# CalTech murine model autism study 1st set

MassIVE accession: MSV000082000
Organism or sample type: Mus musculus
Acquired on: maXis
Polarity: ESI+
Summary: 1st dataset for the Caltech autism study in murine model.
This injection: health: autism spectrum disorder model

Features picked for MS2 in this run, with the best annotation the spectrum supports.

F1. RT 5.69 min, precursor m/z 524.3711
> 40 %:
184.073 [C5H15NO4P+],524.370 [C26H55NO7P+ precursor]
10–40 %:
104.107 [C5H14NO+],341.303 [C21H41O3+]
≤ 10 %:
86.096 [C5H12N+],124.999 [C2H6O4P+],342.313 [C24H40N+],421.272,506.361 [C26H53NO6P+ loss of H2O],508.302
-> [M+H]+ of LPC 18:0, C26H54NO7P (rule-based lipid annotation). The spectrum gives chain length, not branching or attachment site.

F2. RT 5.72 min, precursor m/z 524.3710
> 40 %:
184.073 [C5H15NO4P+],341.304 [C21H41O3+],524.371 [C26H55NO7P+ precursor]
10–40 %:
104.106 [C5H14NO+]
≤ 10 %:
106.049 [C3H8NO3+],124.999 [C2H6O4P+],185.075,342.311,421.269 [C21H42O6P+],508.298
-> Fragments are those of a lysophosphatidylcholine. Mass fits LPC 18:0, C26H54NO7P, as [M+H]+.

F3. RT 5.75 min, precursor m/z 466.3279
> 40 %:
466.328 [C23H49NO6P+ precursor]
10–40 %:
294.313 [C20H40N+]
≤ 10 %:
198.034,245.044,295.322,312.321,313.326,399.271,448.323,463.286
-> The ion is C23H49NO6P+. Class: Glycerophospholipids.
Candidates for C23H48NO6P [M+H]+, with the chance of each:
10% CCCCCCCCC=CCCCCCCCCC(CN)OP(=O)(O)OCC(O)CO
90% something else

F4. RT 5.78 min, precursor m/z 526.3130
> 40 %:
184.072 [C5H15NO4P+],341.305 [C21H41O3+],524.370
10–40 %:
88.039 [C3H6NO2+],104.106 [C5H14NO+],106.049 [C3H8NO3+],342.306,421.270 [C21H42O6P+],508.302 [C24H47NO8P+ loss of H2O],526.315 [C24H49NO9P+ precursor]
-> [M+H]+ of LPS 18:0, C24H48NO9P.

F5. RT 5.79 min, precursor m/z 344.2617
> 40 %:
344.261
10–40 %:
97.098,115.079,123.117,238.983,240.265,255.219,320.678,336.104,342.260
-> Unknown.

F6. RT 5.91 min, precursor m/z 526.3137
> 40 %:
341.303 [C21H41O3+]
10–40 %:
88.040 [C3H6NO2+],106.049 [C3H8NO3+],155.009,184.073 [C5H15NO4P+],342.309,421.267 [C21H42O6P+],508.303 [C24H47NO8P+ loss of H2O],524.368,526.317 [C24H49NO9P+ precursor]
-> [M+H]+ of LPS 18:0, C24H48NO9P.

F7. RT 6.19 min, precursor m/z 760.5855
> 40 %:
184.073 [C5H15NO4P+],760.585 [C42H83NO8P+ precursor]
≤ 10 %:
124.999,185.077,551.793,577.526,579.522,701.776,757.567,758.566
-> Lipid: PC 34:1 (C42H82NO8P, [M+H]+).

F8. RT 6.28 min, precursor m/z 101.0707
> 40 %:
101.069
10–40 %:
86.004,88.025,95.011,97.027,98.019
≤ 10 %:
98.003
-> No confident match or formula.

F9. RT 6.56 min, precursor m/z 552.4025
> 40 %:
184.073 [C5H15NO4P+],552.403 [C28H59NO7P+ precursor]
10–40 %:
104.108 [C5H14NO+],185.076,369.333 [C23H45O3+],534.382
≤ 10 %:
494.215,506.187,526.987,531.517
-> Fragments are those of a lysophosphatidylcholine. Mass fits LPC 20:0, C28H58NO7P, as [M+H]+.

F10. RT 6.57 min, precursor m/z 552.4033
> 40 %:
184.073 [C5H15NO4P+],552.405 [C28H59NO7P+ precursor]
10–40 %:
104.106 [C5H14NO+]
≤ 10 %:
123.119,125.002,185.078,385.754,480.231,501.770,535.397
-> lysophosphatidylcholine; LPC 20:0; C28H58NO7P; [M+H]+. The spectrum gives chain length, not branching or attachment site.

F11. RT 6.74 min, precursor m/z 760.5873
> 40 %:
184.072 [C5H15NO4P+],760.587 [C42H83NO8P+ precursor]
≤ 10 %:
125.001,185.074,186.075,524.373,611.800,756.543,757.557,758.568
-> Level 3: PC 34:1 | C42H82NO8P | [M+H]+.

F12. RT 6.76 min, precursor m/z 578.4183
> 40 %:
184.074,578.418 [C30H61NO7P+ precursor]
10–40 %:
104.107 [C5H14NO+],124.999 [C2H6O4P+],395.351 [C25H47O3+]
≤ 10 %:
276.962,478.329 [C24H49NO6P+],509.744,520.250,560.411
-> lysophosphatidylcholine; LPC 22:1; C30H60NO7P; [M+H]+. Double-bond position and branching are not determined.

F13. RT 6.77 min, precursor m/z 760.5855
> 40 %:
184.072 [C5H15NO4P+],760.585 [C42H83NO8P+ precursor]
≤ 10 %:
125.000 [C2H6O4P+],185.076,186.079,381.246,438.314,632.800,757.557,758.579
-> Lipid: PC 34:1 (C42H82NO8P, [M+H]+).

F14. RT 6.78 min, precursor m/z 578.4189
> 40 %:
184.073 [C5H15NO4P+],578.418 [C30H61NO7P+ precursor]
10–40 %:
104.105,185.078,395.352 [C25H47O3+],560.422
≤ 10 %:
81.071 [C6H9+],227.938,519.502,576.319
-> [M+H]+ of LPC 22:1, C30H60NO7P (rule-based lipid annotation).

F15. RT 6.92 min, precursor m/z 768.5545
> 40 %:
184.073 [C5H15NO4P+],627.533 [C41H71O4+],768.545 [C43H79NO8P+ precursor]
10–40 %:
124.996,341.303 [C21H41O3+],628.549,629.542
≤ 10 %:
412.110,441.130,765.532
-> The ion is C43H79NO8P+. Class: Glycerophospholipids.

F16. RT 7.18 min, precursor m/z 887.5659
> 40 %:
627.533 [C41H71O4+]
10–40 %:
341.304 [C21H41O3+],342.311,625.521 [C41H69O4+],628.539,629.544
≤ 10 %:
283.021,626.512,627.484,630.541
-> Ion C47H84O13P+, likely [M+H]+ of C47H83O13P; structure open. Class: Glycerophospholipids.

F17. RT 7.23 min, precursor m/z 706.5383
> 40 %:
184.073 [C5H15NO4P+]
10–40 %:
185.077,703.572,706.539 [C38H77NO8P+ precursor]
≤ 10 %:
124.999 [C2H6O4P+],321.222,412.777,549.067,703.434,704.575
-> phosphatidylcholine; PC 30:0; C38H76NO8P; [M+H]+.

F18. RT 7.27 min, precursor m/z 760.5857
> 40 %:
184.073 [C5H15NO4P+]
10–40 %:
760.584 [C42H83NO8P+ precursor]
≤ 10 %:
125.000 [C2H6O4P+],185.073,186.079,757.548,758.463,758.588
-> phosphatidylcholine; PC 34:1; C42H82NO8P; [M+H]+.

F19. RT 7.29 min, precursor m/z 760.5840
> 40 %:
184.073 [C5H15NO4P+]
10–40 %:
760.583 [C42H83NO8P+ precursor]
≤ 10 %:
86.096,124.997,185.078,577.530,616.555,757.569,758.567
-> PC 34:1, C42H82NO8P, [M+H]+; phosphatidylcholine by its class-specific fragments.

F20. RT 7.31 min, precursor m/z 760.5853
> 40 %:
184.073 [C5H15NO4P+]
10–40 %:
760.588 [C42H83NO8P+ precursor]
≤ 10 %:
124.998,185.075,186.078,337.214,337.273,553.334,757.572,758.577
-> phosphatidylcholine; PC 34:1; C42H82NO8P; [M+H]+.

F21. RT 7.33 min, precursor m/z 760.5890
> 40 %:
184.072 [C5H15NO4P+]
10–40 %:
760.592
≤ 10 %:
86.097,124.998,185.076,549.117,575.498,577.509,756.575,758.575
-> Ion C42H83NO8P+, likely [M+H]+ of C42H82NO8P; structure open. Class: Glycerophospholipids.

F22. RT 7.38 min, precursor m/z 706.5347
> 40 %:
184.073 [C5H15NO4P+]
10–40 %:
703.577,706.544 [C38H77NO8P+ precursor]
≤ 10 %:
125.000,164.014,166.064,185.075,364.964,434.280,704.582
-> Fragments are those of a phosphatidylcholine. Mass fits PC 30:0, C38H76NO8P, as [M+H]+.

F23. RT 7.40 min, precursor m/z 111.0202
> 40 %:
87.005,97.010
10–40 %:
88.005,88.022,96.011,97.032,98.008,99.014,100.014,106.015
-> No annotation.

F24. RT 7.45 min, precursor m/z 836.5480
> 40 %:
184.073 [C5H15NO4P+],577.523 [C40H67NO+•],651.538,652.539 [C39H75NO4P+]
10–40 %:
576.497 [C36H66NO4+],653.538,654.557,655.561 [C43H75O4+],833.588,836.555
-> Ion C46H79NO10P+, likely [M+H]+ of C46H78NO10P; structure open. Class: Glycerophospholipids.

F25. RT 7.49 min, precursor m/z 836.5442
> 40 %:
184.074,577.516 [C37H69O4+],651.539,652.541 [C39H75NO4P+]
10–40 %:
575.499 [C37H67O4+],576.505 [C33H71NO4P+],578.527,651.451 [C40H61NO6+•],655.560,834.580
-> Lipid: PS 40:6 (C46H78NO10P, [M+H]+).

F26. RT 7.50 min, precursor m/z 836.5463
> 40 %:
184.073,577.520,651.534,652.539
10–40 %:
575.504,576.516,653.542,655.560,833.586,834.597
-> Level 3: PS 40:6 | C46H78NO10P | [M+H]+. Only the total of carbons and double bonds is known.

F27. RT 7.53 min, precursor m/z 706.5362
> 40 %:
184.073 [C5H15NO4P+]
10–40 %:
703.574,704.577,706.538 [C38H77NO8P+ precursor]
≤ 10 %:
86.094,124.999 [C2H6O4P+],185.073,404.269,557.935,703.478
-> [M+H]+ of PC 30:0, C38H76NO8P (rule-based lipid annotation).

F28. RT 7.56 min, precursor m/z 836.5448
> 40 %:
184.073,577.514 [C37H69O4+],651.539,652.536,836.551 [C46H79NO10P+ precursor]
10–40 %:
576.487,578.517,653.543,655.568 [C43H75O4+],834.602
-> phosphatidylserine; PS 40:6; C46H78NO10P; [M+H]+. Sum composition; the individual chains are not resolved.

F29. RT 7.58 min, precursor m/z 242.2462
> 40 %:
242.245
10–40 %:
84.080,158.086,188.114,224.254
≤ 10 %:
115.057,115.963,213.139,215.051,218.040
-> Unknown.

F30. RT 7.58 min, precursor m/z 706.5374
> 40 %:
184.073 [C5H15NO4P+]
10–40 %:
703.570,706.537 [C38H77NO8P+ precursor]
≤ 10 %:
86.099,124.999 [C2H6O4P+],163.025,184.032,185.076,209.100,704.578
-> PC 30:0, C38H76NO8P, [M+H]+; phosphatidylcholine by its class-specific fragments. Sum composition; the individual chains are not resolved.

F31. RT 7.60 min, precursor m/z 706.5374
> 40 %:
184.073 [C5H15NO4P+]
10–40 %:
703.574,706.538 [C38H77NO8P+ precursor]
≤ 10 %:
125.000 [C2H6O4P+],185.077,364.265,703.320,703.469,704.443,704.579
-> phosphatidylcholine; PC 30:0; C38H76NO8P; [M+H]+.

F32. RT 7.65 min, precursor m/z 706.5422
> 40 %:
184.073 [C5H15NO4P+]
10–40 %:
703.580,706.536 [C38H77NO8P+ precursor]
≤ 10 %:
86.096,125.001,185.075,562.527,670.051,703.470,704.575
-> Ion C38H77NO8P+, likely [M+H]+ of C38H76NO8P; structure open. Class: Glycerophospholipids.

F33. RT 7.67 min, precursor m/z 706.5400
> 40 %:
184.072 [C5H15NO4P+]
10–40 %:
703.573,704.571,706.538 [C38H77NO8P+ precursor]
≤ 10 %:
104.107,124.995,184.027,185.075,186.078,703.403
-> Lipid: PC 30:0 (C38H76NO8P, [M+H]+). Sum composition; the individual chains are not resolved.

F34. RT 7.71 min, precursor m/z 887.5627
> 40 %:
627.534 [C41H71O4+],628.541 [C41H72O4+•]
10–40 %:
341.303 [C21H41O3+],629.550 [C41H73O4+],630.545,885.548
≤ 10 %:
283.016 [C15H8O4P+],342.311,624.510,625.520 [C41H69O4+]
-> Ion C47H84O13P+, likely [M+H]+ of C47H83O13P; structure open. Class: Glycerophospholipids.

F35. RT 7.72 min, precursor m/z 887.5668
> 40 %:
627.532 [C41H71O4+],628.537
10–40 %:
283.016 [C15H8O4P+],341.304 [C21H41O3+],623.504,625.510,629.541
≤ 10 %:
342.313,624.507,630.555
-> Ion C47H84O13P+, likely [M+H]+ of C47H83O13P; structure open. Class: Glycerophospholipids.

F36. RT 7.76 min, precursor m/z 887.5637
> 40 %:
627.536 [C41H71O4+],628.541
10–40 %:
283.019 [C8H12O9P+],341.305 [C21H41O3+],625.517,629.531
≤ 10 %:
203.181,261.034,342.308,885.540
-> Ion C47H84O13P+, likely [M+H]+ of C47H83O13P; structure open. Class: Glycerophospholipids.

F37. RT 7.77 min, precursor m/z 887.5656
> 40 %:
627.535 [C41H71O4+]
10–40 %:
283.019 [C8H12O9P+],341.305 [C21H41O3+],628.539,629.542
≤ 10 %:
133.101 [C10H13+],203.184,625.517,630.559,631.565 [C41H75O4+]
-> Ion C47H84O13P+, likely [M+H]+ of C47H83O13P; structure open. Class: Glycerophospholipids.

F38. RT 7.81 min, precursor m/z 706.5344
> 40 %:
184.073 [C5H15NO4P+]
10–40 %:
185.079,703.574,706.535 [C38H77NO8P+ precursor]
≤ 10 %:
86.094,125.001,365.269,392.292,490.363,704.567
-> Level 3: PC 30:0 | C38H76NO8P | [M+H]+.
